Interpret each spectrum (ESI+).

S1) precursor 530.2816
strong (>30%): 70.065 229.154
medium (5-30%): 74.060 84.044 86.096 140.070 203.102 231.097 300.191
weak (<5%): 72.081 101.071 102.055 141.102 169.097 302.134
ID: C23H40N5O9+; most likely C23H39N5O9 as [M+H]+. No structure assigned. Likely class: Polypeptides. Elutes at 221 s.
Assigned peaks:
70.065 C4H8N+
72.081 C4H10N+
74.060 C3H8NO+
84.044 C4H6NO+
86.096 C5H12N+
101.071 C4H9N2O+
102.055 C4H8NO2+
140.070 C7H10NO2+
141.102 C7H13N2O+
203.102 C8H15N2O4+
229.154 C11H21N2O3+
231.097 C9H15N2O5+
300.191 C14H26N3O4+

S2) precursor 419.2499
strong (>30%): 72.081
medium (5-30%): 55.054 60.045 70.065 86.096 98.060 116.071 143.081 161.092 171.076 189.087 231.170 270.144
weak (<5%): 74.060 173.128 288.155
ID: C18H35N4O7+; most likely C18H34N4O7 as [M+H]+. No structure assigned. Elutes at 222 s.
Assigned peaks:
55.054 C4H7+
60.045 C2H6NO+
70.065 C4H8N+
72.081 C4H10N+
86.096 C5H12N+
98.060 C5H8NO+
116.071 C5H10NO2+
143.081 C6H11N2O2+
161.092 C6H13N2O3+
171.076 C7H11N2O3+
173.128 C8H17N2O2+
189.087 C7H13N2O4+
231.170 C11H23N2O3+ loss of C7H12N2O4
270.144 C12H20N3O4+ loss of C6H15NO3
Ranked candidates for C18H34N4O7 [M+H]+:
CC(C)CC(NC(=O)C(NC(=O)C(NC(=O)C(N)CO)C(C)O)C(C)C)C(=O)O: 22%
CCC(C)C(NC(=O)C(NC(=O)C(NC(=O)C(N)CO)C(C)O)C(C)C)C(=O)O (in silico): 3%
none of these: 75%

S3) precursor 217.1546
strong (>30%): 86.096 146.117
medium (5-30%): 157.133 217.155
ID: C10H21N2O3+; most likely C10H20N2O3 as [M+H]+. No structure assigned. Likely class: Carboxylic acids and derivatives. Elutes at 225 s.
Assigned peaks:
86.096 C5H12N+ loss of C5H9NO3
146.117 C7H16NO2+ loss of C3H5NO
157.133 C8H17N2O+ loss of C2H4O2
217.155 C10H21N2O3+ precursor

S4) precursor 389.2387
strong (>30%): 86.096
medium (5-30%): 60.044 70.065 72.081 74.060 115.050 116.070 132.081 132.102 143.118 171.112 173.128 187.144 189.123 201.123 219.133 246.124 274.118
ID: C17H33N4O6+; most likely C17H32N4O6 as [M+H]+. No structure assigned. Likely class: Polypeptides. Elutes at 228 s.
Assigned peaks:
60.044 C2H6NO+
70.065 C4H8N+
72.081 C4H10N+
74.060 C3H8NO+
86.096 C5H12N+
115.050 C4H7N2O2+
116.070 C5H10NO2+
132.081 C9H10N+
132.102 C6H14NO2+
143.118 C7H15N2O+
171.112 C8H15N2O2+
173.128 C8H17N2O2+
187.144 C9H19N2O2+
189.123 C8H17N2O3+
201.123 C9H17N2O3+ loss of C8H16N2O3
219.133 C9H19N2O4+ loss of C8H14N2O2

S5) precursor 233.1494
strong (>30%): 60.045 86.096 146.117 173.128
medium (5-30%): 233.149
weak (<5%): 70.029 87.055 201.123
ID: Ion formula C10H21N2O4+; adduct and structure open. Likely class: Carboxylic acids and derivatives. May be an in-source fragment. Elutes at 217 s.
Assigned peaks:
60.045 C2H6NO+ loss of C8H15NO3
86.096 C5H12N+ loss of C5H9NO4
146.117 C7H16NO2+ loss of C3H5NO2
173.128 C8H17N2O2+ loss of C2H4O2
233.149 C10H21N2O4+ precursor

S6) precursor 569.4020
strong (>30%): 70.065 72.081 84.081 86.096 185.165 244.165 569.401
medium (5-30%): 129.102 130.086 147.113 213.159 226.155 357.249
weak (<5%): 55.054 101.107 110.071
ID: C28H53N6O6+; most likely C28H52N6O6 as [M+H]+. No structure assigned. Likely class: Polypeptides. Elutes at 220 s.
Assigned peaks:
70.065 C4H8N+
72.081 C4H10N+
84.081 C5H10N+
86.096 C5H12N+
101.107 C5H13N2+
110.071 C5H8N3+
129.102 C6H13N2O+
130.086 C6H12NO2+
147.113 C6H15N2O2+
185.165 C10H21N2O+
213.159 C11H21N2O2+
226.155 C11H20N3O2+
244.165 C11H22N3O3+
357.249 C17H33N4O4+
569.401 C28H53N6O6+ precursor

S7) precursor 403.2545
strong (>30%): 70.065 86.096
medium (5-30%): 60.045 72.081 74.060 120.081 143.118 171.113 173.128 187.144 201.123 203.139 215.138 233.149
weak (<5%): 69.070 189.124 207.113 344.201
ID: C18H35N4O6+; most likely C18H34N4O6 as [M+H]+. No structure assigned. Elutes at 232 s.
Assigned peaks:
60.045 C2H6NO+
70.065 C4H8N+
72.081 C4H10N+
74.060 C3H8NO+
86.096 C5H12N+
120.081 C8H10N+
143.118 C7H15N2O+
171.113 C8H15N2O2+
173.128 C8H17N2O2+
187.144 C9H19N2O2+
189.124 C8H17N2O3+
201.123 C9H17N2O3+
203.139 C9H19N2O3+
207.113 C11H15N2O2+ loss of C7H20N2O4
215.138 C10H19N2O3+ loss of C8H16N2O3
233.149 C10H21N2O4+ loss of C8H14N2O2

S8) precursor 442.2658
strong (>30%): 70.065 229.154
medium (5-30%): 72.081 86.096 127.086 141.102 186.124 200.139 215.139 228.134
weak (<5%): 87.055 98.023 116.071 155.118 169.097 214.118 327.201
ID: C20H36N5O6+; most likely C20H35N5O6 as [M+H]+. No structure assigned. Elutes at 231 s.
Assigned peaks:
70.065 C4H8N+
72.081 C4H10N+
86.096 C5H12N+
127.086 C6H11N2O+
141.102 C7H13N2O+
186.124 C8H16N3O2+
200.139 C9H18N3O2+
214.118 C9H16N3O3+
215.139 C10H19N2O3+
228.134 C10H18N3O3+
229.154 C11H21N2O3+
327.201 C15H27N4O4+ loss of C5H9NO2
Ranked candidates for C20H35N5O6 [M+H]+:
CCC(C)C(NC(=O)C1CCCN1C(=O)C(NC(=O)C(N)CC(N)=O)C(C)C)C(=O)O (in silico): 10%
CC(C)CC(NC(=O)C1CCCN1C(=O)C(NC(=O)C(N)CC(N)=O)C(C)C)C(=O)O (in silico): 5%
none of these: 85%

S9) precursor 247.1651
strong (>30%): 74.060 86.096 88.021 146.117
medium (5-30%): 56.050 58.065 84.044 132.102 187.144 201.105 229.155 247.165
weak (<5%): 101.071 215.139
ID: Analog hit: Thr-Ile | CCC(C)C(NC(=O)C(N)C(C)O)C(=O)O | [M+H]+ | delta +14.0157 | +CH2. (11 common, 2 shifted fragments) Likely C11H22N2O4, observed as [M+H]+. The link is tentative. Elutes at 225 s.
Assigned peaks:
56.050 C3H6N+ loss of C8H17NO4
58.065 C3H8N+ loss of C8H15NO4
74.060 C3H8NO+ loss of C8H15NO3
84.044 C4H6NO+ loss of C7H17NO3
86.096 C5H12N+ loss of C6H11NO4
101.071 C4H9N2O+ loss of C7H14O3
132.102 C6H14NO2+ loss of C5H9NO2
146.117 C7H16NO2+ loss of C4H7NO2
187.144 C9H19N2O2+ loss of C2H4O2
215.139 C10H19N2O3+ loss of CH4O
229.155 C11H21N2O3+ loss of H2O
247.165 C11H23N2O4+ precursor

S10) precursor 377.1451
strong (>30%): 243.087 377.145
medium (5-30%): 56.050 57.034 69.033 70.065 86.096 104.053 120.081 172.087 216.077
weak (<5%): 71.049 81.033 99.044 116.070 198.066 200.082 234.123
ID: [M+H]+ of C17H20N4O6. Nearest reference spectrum Riboflavin, Cc1cc2nc3c(=O)[nH]c(=O)nc-3n(CC(O)C(O)C(O)CO)c2cc1C; the fit is partial, so an isomer is as likely. Compound class: Organoheterocyclic compounds > Pteridines and derivatives. Elutes at 223 s.
Assigned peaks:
57.034 C3H5O+
69.033 C4H5O+
71.049 C4H7O+
81.033 C5H5O+
99.044 C5H7O2+
172.087 C10H10N3+
198.066 C11H8N3O+ loss of C6H13NO5
200.082 C11H10N3O+ loss of C6H11NO5
216.077 C11H10N3O2+ loss of C6H11NO4
243.087 C12H11N4O2+ loss of C5H10O4
377.145 C17H21N4O6+ precursor

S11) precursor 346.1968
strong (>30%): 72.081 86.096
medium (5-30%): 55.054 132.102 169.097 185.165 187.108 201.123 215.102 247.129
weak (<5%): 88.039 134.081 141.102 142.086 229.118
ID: C15H28N3O6+; most likely C15H27N3O6 as [M+H]+. No structure assigned. Elutes at 222 s.
Assigned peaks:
55.054 C4H7+
72.081 C4H10N+
86.096 C5H12N+
88.039 C3H6NO2+
132.102 C6H14NO2+
169.097 C8H13N2O2+ loss of C7H15NO4
185.165 C10H21N2O+ loss of C5H7NO5
187.108 C8H15N2O3+ loss of C7H13NO3
201.123 C9H17N2O3+ loss of C6H11NO3
215.102 C9H15N2O4+ loss of C6H13NO2
247.129 C10H19N2O5+ loss of C5H9NO
Ranked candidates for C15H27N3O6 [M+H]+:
Val-Asp-Ile, CCC(C)C(NC(=O)C(CC(=O)O)NC(=O)C(N)C(C)C)C(=O)O: 9%
Val-Asp-Leu, CC(C)CC(NC(=O)C(CC(=O)O)NC(=O)C(N)C(C)C)C(=O)O: 7%
none of these: 84%

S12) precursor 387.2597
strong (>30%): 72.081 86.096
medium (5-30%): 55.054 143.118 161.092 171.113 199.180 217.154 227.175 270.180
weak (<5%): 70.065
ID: C18H35N4O5+; most likely C18H34N4O5 as [M+H]+. No structure assigned. Likely class: Polypeptides. Elutes at 224 s.
Assigned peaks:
55.054 C4H7+
70.065 C4H8N+
72.081 C4H10N+
86.096 C5H12N+
143.118 C7H15N2O+
161.092 C6H13N2O3+
171.113 C8H15N2O2+
199.180 C11H23N2O+ loss of C7H12N2O4
217.154 C10H21N2O3+ loss of C8H14N2O2
227.175 C12H23N2O2+ loss of C6H12N2O3
270.180 C13H24N3O3+ loss of C5H11NO2

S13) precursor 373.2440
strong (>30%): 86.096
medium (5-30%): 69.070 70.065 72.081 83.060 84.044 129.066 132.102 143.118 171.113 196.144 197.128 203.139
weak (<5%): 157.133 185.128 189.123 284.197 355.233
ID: C17H33N4O5+; most likely C17H32N4O5 as [M+H]+. No structure assigned. Elutes at 229 s.
Assigned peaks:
69.070 C5H9+
70.065 C4H8N+
72.081 C4H10N+
83.060 C4H7N2+
84.044 C4H6NO+
86.096 C5H12N+
129.066 C5H9N2O2+
132.102 C6H14NO2+
143.118 C7H15N2O+
157.133 C8H17N2O+
171.113 C8H15N2O2+
196.144 C10H18N3O+ loss of C7H15NO4
197.128 C10H17N2O2+ loss of C7H16N2O3
203.139 C9H19N2O3+ loss of C8H14N2O2
355.233 C17H31N4O4+ loss of H2O
Ranked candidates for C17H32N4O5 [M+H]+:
CCC(C)C(NC(=O)CN)C(=O)NC(CC(C)C)C(=O)NC(C)C(=O)O: 7%
CCC(C)C(NC(=O)C(C)NC(=O)C(NC(=O)CN)C(C)CC)C(=O)O (in silico): 5%
none of these: 88%

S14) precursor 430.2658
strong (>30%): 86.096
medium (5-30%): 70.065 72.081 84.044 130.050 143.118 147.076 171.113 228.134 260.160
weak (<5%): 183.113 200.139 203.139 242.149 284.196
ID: C19H36N5O6+; most likely C19H35N5O6 as [M+H]+. No structure assigned. Elutes at 230 s.
Assigned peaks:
70.065 C4H8N+
72.081 C4H10N+
84.044 C4H6NO+
86.096 C5H12N+
130.050 C5H8NO3+
143.118 C7H15N2O+
147.076 C5H11N2O3+
171.113 C8H15N2O2+
228.134 C10H18N3O3+
242.149 C11H20N3O3+ loss of C8H16N2O3
260.160 C11H22N3O4+ loss of C8H14N2O2

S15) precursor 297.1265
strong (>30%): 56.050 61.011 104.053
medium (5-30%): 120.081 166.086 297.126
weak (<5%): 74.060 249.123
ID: Neutral formula C14H20N2O3S ([M+H]+); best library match H-Met-Phe-OH, SMILES CSCCC(N)C(=O)NC(Cc1ccccc1)C(=O)O. (Carboxylic acids and derivatives). Elutes at 226 s.
Assigned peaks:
56.050 C3H6N+
61.011 C2H5S+
74.060 C3H8NO+
104.053 C4H10NS+ from *C(N)CCSC
120.081 C8H10N+ phenylalanine immonium
166.086 C9H12NO2+ from *NC(Cc1ccccc1)C(=O)O
249.123 C13H17N2O3+ loss of CH4S
297.126 C14H21N2O3S+ precursor

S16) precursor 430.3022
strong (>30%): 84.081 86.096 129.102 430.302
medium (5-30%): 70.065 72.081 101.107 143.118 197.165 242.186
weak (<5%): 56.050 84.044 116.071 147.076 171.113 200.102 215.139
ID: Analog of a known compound (CC(C)CC(N)C(=O)NC(CO)C(=O)NC(CCCCN)C(=O)NC(CC(C)C)C(N)=O); mass difference -29.0265, -CH3N. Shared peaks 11, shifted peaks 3. Likely C20H39N5O5, observed as [M+H]+. Treat the relationship as a lead only. Elutes at 220 s.
Assigned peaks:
56.050 C3H6N+
72.081 C4H10N+
84.081 C5H10N+
86.096 C5H12N+
101.107 C5H13N2+
129.102 C6H13N2O+
171.113 C8H15N2O2+
197.165 C11H21N2O+
430.302 C20H40N5O5+ precursor

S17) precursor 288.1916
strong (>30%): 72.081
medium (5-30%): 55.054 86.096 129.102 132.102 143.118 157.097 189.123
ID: C13H26N3O4+; most likely C13H25N3O4 as [M+H]+. No structure assigned. Likely class: Polypeptides. Elutes at 223 s.
Assigned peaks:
55.054 C4H7+
72.081 C4H10N+
86.096 C5H12N+
129.102 C6H13N2O+ loss of C7H13NO3
132.102 C6H14NO2+ loss of C7H12N2O2
143.118 C7H15N2O+ loss of C6H11NO3
157.097 C7H13N2O2+ loss of C6H13NO2
189.123 C8H17N2O3+ loss of C5H9NO
Ranked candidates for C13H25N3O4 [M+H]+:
Val-Gly-Ile, CCC(C)C(NC(=O)CNC(=O)C(N)C(C)C)C(=O)O: 36%
Val-Gly-Leu, CC(C)CC(NC(=O)CNC(=O)C(N)C(C)C)C(=O)O: 9%
none of these: 55%

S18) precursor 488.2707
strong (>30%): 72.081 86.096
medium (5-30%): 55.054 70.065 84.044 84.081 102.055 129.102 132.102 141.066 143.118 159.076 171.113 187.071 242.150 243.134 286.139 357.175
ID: C21H38N5O8+; most likely C21H37N5O8 as [M+H]+. No structure assigned. Elutes at 219 s.
Assigned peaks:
55.054 C4H7+
70.065 C4H8N+
72.081 C4H10N+
84.044 C4H6NO+
84.081 C5H10N+
86.096 C5H12N+
102.055 C4H8NO2+
129.102 C6H13N2O+
132.102 C6H14NO2+
141.066 C6H9N2O2+
143.118 C7H15N2O+
159.076 C6H11N2O3+
171.113 C8H15N2O2+
187.071 C7H11N2O4+
242.150 C11H20N3O3+
243.134 C11H19N2O4+
286.139 C12H20N3O5+

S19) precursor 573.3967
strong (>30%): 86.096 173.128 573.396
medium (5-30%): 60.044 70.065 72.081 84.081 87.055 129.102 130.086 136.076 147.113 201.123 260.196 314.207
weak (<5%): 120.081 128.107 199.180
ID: C27H53N6O7+; most likely C27H52N6O7 as [M+H]+. No structure assigned. Elutes at 231 s.
Assigned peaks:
60.044 C2H6NO+
70.065 C4H8N+
72.081 C4H10N+
84.081 C5H10N+
86.096 C5H12N+
87.055 C3H7N2O+
128.107 C7H14NO+
129.102 C6H13N2O+
130.086 C6H12NO2+
136.076 C8H10NO+
147.113 C6H15N2O2+
173.128 C8H17N2O2+
201.123 C9H17N2O3+
260.196 C12H26N3O3+
314.207 C15H28N3O4+
573.396 C27H53N6O7+ precursor

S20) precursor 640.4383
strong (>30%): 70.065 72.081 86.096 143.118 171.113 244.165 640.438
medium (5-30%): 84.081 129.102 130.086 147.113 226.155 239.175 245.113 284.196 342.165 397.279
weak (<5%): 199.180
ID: C31H58N7O7+; most likely C31H57N7O7 as [M+H]+. No structure assigned. Elutes at 227 s.
Assigned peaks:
70.065 C4H8N+
72.081 C4H10N+
84.081 C5H10N+
86.096 C5H12N+
129.102 C6H13N2O+
130.086 C6H12NO2+
143.118 C7H15N2O+
147.113 C6H15N2O2+
171.113 C8H15N2O2+
199.180 C11H23N2O+
226.155 C11H20N3O2+
239.175 C13H23N2O2+
244.165 C11H22N3O3+
245.113 C10H17N2O5+
284.196 C14H26N3O3+
342.165 C15H24N3O6+
640.438 C31H58N7O7+ precursor

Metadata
Source: Mus musculus
Acquired on: Q Exactive
Study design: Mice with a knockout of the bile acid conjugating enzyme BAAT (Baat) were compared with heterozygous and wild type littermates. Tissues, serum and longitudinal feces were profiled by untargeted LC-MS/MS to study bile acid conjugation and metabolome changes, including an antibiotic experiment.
Material: duodenum
Extract: 70% methanol
Genotype: wild type
Project: BAAT knockout mouse metabolome
Repository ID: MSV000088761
